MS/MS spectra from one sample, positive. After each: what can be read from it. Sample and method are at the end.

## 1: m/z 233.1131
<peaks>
• 72.0810/100 = C4H10N+
• 86.0965/78 = C5H12N+
• 74.0602/11 = C3H8NO+
• 84.0808/10 = C5H10N+
• 60.0448/8 = C2H6NO+
• 70.0654/7 = C4H8N+
• 129.1024/7 = C6H13N2O+
• 84.0444/6 = C4H6NO+
• 133.0610/5 = C4H9N2O3+
• 120.0657/5 = C4H10NO3+
• 73.0843/5
• 130.0501/5 = C5H8NO3+
• 186.1125/5
• 148.0605/5 = C5H10NO4+
• 102.0550/5 = C4H8NO2+
• 87.0997/5
• 55.0547/4 = C4H7+
• 159.0763/4
• 162.9913/4
• 147.0139/4
• 84.9597/3
• 172.9523/3
</peaks>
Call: Ion C9H17N2O5+, likely [M+H]+ of C9H16N2O5; structure open. Likely class: Carboxylic acids and derivatives. Confidence 0.97. Eluted at 24 s.

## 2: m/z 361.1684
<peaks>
• 86.0964/100 = C5H12N+
• 187.1442/42 = C9H19N2O2+
• 200.1397/38 = C9H18N3O2+
• 72.0810/23 = C4H10N+
• 215.1390/20 = C10H19N2O3+
• 120.0657/17 = C4H10NO3+
• 201.1265/14 = C12H15N3+•
• 129.1023/13 = C6H13N2O+
• 183.1129/13 = C9H15N2O2+
• 84.0808/12 = C5H10N+
• 84.0444/12 = C4H6NO+
• 147.0765/12 = C5H11N2O3+
• 148.0605/12 = C5H10NO4+
• 70.0654/11 = C4H8N+
• 74.0602/11 = C3H8NO+
• 197.1289/10 = C10H17N2O2+
• 130.0500/10 = C5H8NO3+
• 102.0550/10 = C4H8NO2+
• 249.1078/9 = C9H17N2O6+
• 155.1180/9 = C8H15N2O+
• 196.1446/9 = C10H18N3O+
• 101.0709/9 = C4H9N2O+
</peaks>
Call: Ion C14H25N4O7+, likely [M+H]+ of C14H24N4O7; structure open. Confidence 0.94. Eluted at 32 s.

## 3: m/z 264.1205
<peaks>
• 264.1202/100 = C12H19NNaO4+ precursor
• 120.0809/30 = C8H10N+
• 193.0861/25 = C11H13O3+
• 111.0442/19 = C6H7O2+
• 175.0756/16 = C11H11O2+
• 147.0806/11 = C10H11O+
• 190.1228/11 = C12H16NO+
• 72.0810/9 = C4H10N+
• 159.1167/8
• 119.0857/8 = C9H11+
• 95.0491/8 = C6H7O+
• 207.0995/8 = C10H16NaO3+
• 159.0806/7 = C11H11O+
• 145.1013/7 = C11H13+
• 187.1147/7
• 105.0700/7 = C8H9+
• 70.0654/6 = C4H8N+
• 189.0910/6 = C12H13O2+
• 86.0973/6 = C5H12N+
• 133.0652/6 = C9H9O+
• 247.1367/5
• 59.0495/5 = C3H7O+
</peaks>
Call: Ion formula C12H19NNaO4+; adduct and structure open. Likely class: Carboxylic acids and derivatives. Another ion of the same compound would help confirm this. Confidence 0.98. Eluted at 149 s.

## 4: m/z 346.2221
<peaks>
• 85.0284/100 = C4H5O2+
• 346.2224/89 = C17H32NO6+ precursor
• 241.1429/66 = C13H21O4+
• 86.0964/24 = C5H12N+
• 139.1120/24 = C9H15O+
• 60.0812/17 = C3H10N+
• 242.1471/14
• 70.0660/12 = C4H8N+
• 329.1801/10
• 221.0805/10
• 84.0808/8 = C5H10N+
• 179.0730/8
• 120.0808/8 = C8H10N+
• 283.1689/7
• 81.0700/7 = C6H9+
• 163.0756/7 = C10H11O2+
• 107.0868/7
• 287.1530/6
• 72.0812/6 = C4H10N+
• 97.1012/6 = C7H13+
• 180.1046/6
• 126.0235/6
</peaks>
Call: Fragments are those of a acylcarnitine. Mass fits CAR 10:1;O2, C17H31NO6, as [M+H]+. Eluted at 158 s.

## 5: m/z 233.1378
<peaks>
• 133.1013/100 = C10H13+
• 151.1117/68 = C10H15O+
• 215.1276/42 = C11H19O4+
• 109.1012/30 = C8H13+
• 179.1094/29
• 216.1383/22
• 187.1483/20
• 161.0984/18
• 159.1190/17
• 91.0541/17 = C7H7+
• 107.0856/15 = C8H11+
• 134.1046/13
• 169.1225/13 = C10H17O2+
• 93.0700/12 = C7H9+
• 88.0216/12
• 81.0700/11 = C6H9+
• 105.0711/11
• 201.1180/10
• 119.0870/9
• 67.0550/9 = C5H7+
• 152.1172/9
• 187.0307/8
</peaks>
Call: Ion C11H21O5+, likely [M+H]+ of C11H20O5; structure open. Confidence 0.95. Eluted at 166 s.
Chance of each structure for C11H20O5 [M+H]+: 3-hydroxyundecanedioic acid, O=C(O)CCCCCCCC(O)CC(=O)O, p=45% | something else, p=55%

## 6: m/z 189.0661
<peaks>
• 162.0549/100 = C9H8NO2+
• 189.0660/34 = C10H9N2O2+ precursor
• 163.0582/10
• 167.9765/4
• 139.9821/2
• 144.0444/2
</peaks>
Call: Ion C10H9N2O2+, likely [M+H]+ of C10H8N2O2; structure open. Confidence 0.97. Eluted at 176 s.
Chance of each structure for C10H8N2O2 [M+H]+: 4-oxo-1H-quinoline-2-carboxamide, NC(=O)c1cc(=O)c2ccccc2[nH]1, p=9% | 8-hydroxyquinoline-2-carboxamide, NC(=O)c1ccc2cccc(O)c2n1, p=7% | something else, p=84%

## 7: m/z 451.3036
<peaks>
• 397.2730/100 = C26H37O3+
• 379.2622/62 = C26H35O2+
• 213.1640/43 = C16H21+
• 107.0857/36 = C8H11+
• 415.2922/36
• 199.1516/34
• 109.1014/31 = C8H13+
• 145.1015/30 = C11H13+
• 81.0700/30 = C6H9+
• 398.2857/30
• 351.2682/30 = C25H35O+
• 209.1332/29 = C16H17+
• 95.0856/29 = C7H11+
• 355.2626/29 = C24H35O2+
• 159.1172/29 = C12H15+
• 121.1029/27
• 147.1172/26 = C11H15+
• 227.1447/25 = C16H19O+
• 133.1015/24 = C10H13+
• 243.1419/23
• 99.0815/21 = C6H11O+
• 185.1330/21 = C14H17+
</peaks>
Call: Best ion formula, uncertain: C26H43O6+. Confidence 0.53. Eluted at 227 s.

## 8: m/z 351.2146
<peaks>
• 305.2101/100 = C19H29O3+
• 287.2000/96 = C19H27O2+
• 167.1067/59 = C10H15O2+
• 333.2057/57 = C20H29O4+
• 107.0856/42 = C8H11+
• 95.0856/41 = C7H11+
• 149.1327/39
• 335.2375/36
• 159.1170/36 = C12H15+
• 135.1170/33 = C10H15+
• 125.0961/33
• 173.1332/30 = C13H17+
• 229.1988/27
• 243.2107/27 = C18H27+
• 288.2043/26
• 81.0700/26 = C6H9+
• 157.1012/23 = C12H13+
• 121.1012/23 = C9H13+
• 351.2147/22 = C20H31O5+ precursor
• 147.1189/21
• 259.2060/21
• 306.2139/20
</peaks>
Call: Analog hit: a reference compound | CC1(C(=O)O)CCCC2(C)C1CCC13CC(CCC21)C1(CO)OC31 | [M+H-H2O]+ | delta +34.0055 | +H2O2. Ion formula C20H31O5+. The link is tentative. Eluted at 262 s.

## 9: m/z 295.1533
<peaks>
• 57.0703/100 = C4H9+
• 249.1482/76 = C15H21O3+
• 127.1119/57 = C8H15O+
• 277.1429/52 = C16H21O4+
• 123.0441/36 = C7H7O2+
• 151.0390/23 = C8H7O3+
• 109.1013/23 = C8H13+
• 250.1514/14
• 67.0545/13 = C5H7+
• 278.1463/10
• 181.0497/9 = C9H9O4+
• 128.1153/6
• 58.0736/6
• 81.0701/5 = C6H9+
• 95.0856/4
• 277.2133/3
• 124.0475/3
• 179.0342/3
• 83.0857/3
• 152.0425/2
• 55.0547/2
• 99.0804/2
</peaks>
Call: Ion C16H23O5+, likely [M+H]+ of C16H22O5; structure open. Likely class: Organooxygen compounds. Confidence 0.99. Eluted at 264 s.
Chance of each structure for C16H22O5 [M+H]+: Cytosporone A, CCCCCCCC(=O)c1c(O)cc(O)cc1CC(=O)O, p=30% | something else, p=70%

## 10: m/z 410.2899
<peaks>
• 410.2923/100 = C23H40NO5+ precursor
• 85.0285/99 = C4H5O2+
• 271.2261/84 = C16H31O3+
• 394.1756/71
• 155.0105/70
• 95.0854/69 = C7H11+
• 81.0700/68 = C6H9+
• 109.1025/45
• 121.1012/42 = C9H13+
• 356.2659/40
• 60.0812/38 = C3H10N+
• 107.0854/37 = C8H11+
• 135.1186/33
• 119.0857/32 = C9H11+
• 374.2757/31
• 133.1031/31
• 189.1643/29 = C14H21+
• 123.1169/28 = C9H15+
• 67.0551/28 = C5H7+
• 69.0707/27 = C5H9+
• 57.0707/25 = C4H9+
• 147.1190/24
</peaks>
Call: CAR 16:3;O, C23H39NO5, [M+H]+; acylcarnitine by its class-specific fragments. Only the carbons, unsaturation and extra oxygens of the chain are known. Eluted at 276 s.

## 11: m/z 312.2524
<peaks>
• 312.2523/100 = C18H34NO3+ precursor
• 60.0448/35 = C2H6NO+
• 69.0702/26 = C5H9+
• 81.0700/26 = C6H9+
• 95.0855/24 = C7H11+
• 270.2423/23 = C16H32NO2+
• 294.2419/22 = C18H32NO2+
• 97.1012/21 = C7H13+
• 83.0857/21 = C6H11+
• 109.1013/16 = C8H13+
• 55.0547/14 = C4H7+
• 67.0546/14 = C5H7+
• 57.0703/14 = C4H9+
• 252.2319/13 = C16H30NO+
• 114.1279/11 = C7H16N+
• 121.1014/10 = C9H13+
• 71.0858/10 = C5H11+
• 123.1169/9 = C9H15+
• 133.1013/9 = C10H13+
• 135.1170/9 = C10H15+
• 235.2058/8 = C16H27O+
• 217.1949/8 = C16H25+
</peaks>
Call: Ion formula C18H34NO3+; adduct and structure open. Confidence 0.99. Eluted at 319 s.

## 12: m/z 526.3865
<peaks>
• 104.1070/100 = C5H14NO+
• 184.0735/42 = C5H15NO4P+
• 86.0964/15 = C5H12N+
• 526.3869/12 = C26H57NO7P+ precursor
• 185.0770/9
• 105.1103/5
• 124.9999/4 = C2H6O4P+
• 60.0811/4
• 71.0857/3
• 57.0702/3
• 186.0777/3
</peaks>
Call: Ion formula C26H57NO7P+; adduct and structure open. Likely class: Glycerophospholipids. Confidence 1.00. Eluted at 323 s.

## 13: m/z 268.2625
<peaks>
• 268.2628/100 = C17H34NO+ precursor
• 83.0856/54 = C6H11+
• 69.0702/53 = C5H9+
• 57.0703/52 = C4H9+
• 58.0292/44 = C2H4NO+
• 97.1011/41 = C7H13+
• 71.0858/34 = C5H11+
• 135.1170/31 = C10H15+
• 81.0700/29 = C6H9+
• 95.0855/28 = C7H11+
• 219.2105/27
• 121.1013/26 = C9H13+
• 109.1012/24 = C8H13+
• 149.1325/23
• 114.0913/20 = C6H12NO+
• 128.1072/19 = C7H14NO+
• 100.0756/19 = C5H10NO+
• 85.1012/19 = C6H13+
• 111.1169/18 = C8H15+
• 93.0698/16 = C7H9+
• 107.0856/16 = C8H11+
• 97.0647/15 = C6H9O+
</peaks>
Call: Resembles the [M+H]+ spectrum of FA 18:1 amide (m/z 282.2791); the precursor differs by -CH2. That gives C17H33NO ([M+H]+). Suggests one CH2 fewer (demethylated form or lower homolog). The formula is firmer than the structure. Eluted at 336 s.

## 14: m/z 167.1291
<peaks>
• 125.0823/100 = C5H9N4+
• 124.0871/23 = C6H10N3+
• 109.0761/22 = C6H9N2+
• 111.0917/22 = C6H11N2+
• 167.1292/16 = C8H15N4+ precursor
• 150.1026/13 = C8H12N3+
• 59.0608/13 = C2H7N2+
• 126.1026/9 = C6H12N3+
• 85.0761/9 = C4H9N2+
• 83.0604/8 = C4H7N2+
• 70.0654/7 = C4H8N+
• 98.0712/6 = C4H8N3+
• 126.0663/6
• 84.0808/6 = C5H10N+
• 97.0760/6 = C5H9N2+
• 126.0858/6
• 110.0717/6 = C5H8N3+
• 122.0714/6 = C6H8N3+
• 56.0499/4 = C3H6N+
• 125.1069/4 = C7H13N2+
• 112.0871/4 = C5H10N3+
• 68.0498/4
</peaks>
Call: Ion formula C8H15N4+; adduct and structure open. Confidence 1.00. Eluted at 340 s.

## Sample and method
Species: Mus musculus
MS platform: Q-Exactive
Preparation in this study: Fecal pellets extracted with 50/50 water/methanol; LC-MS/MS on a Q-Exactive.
This injection: latitude and longitude as deposited: 32.84 N, 117.26 W; material: feces; cage: 4; time: collection 16; medium: high-fat diet; dose: 8 weeks; setting: On counter; genotype: LDLR knockout; treatment: room air control; extract: 50/50 water/methanol
Study: Mouse Fecal Metabolites
Keywords: Mouse, Fecal, Feces
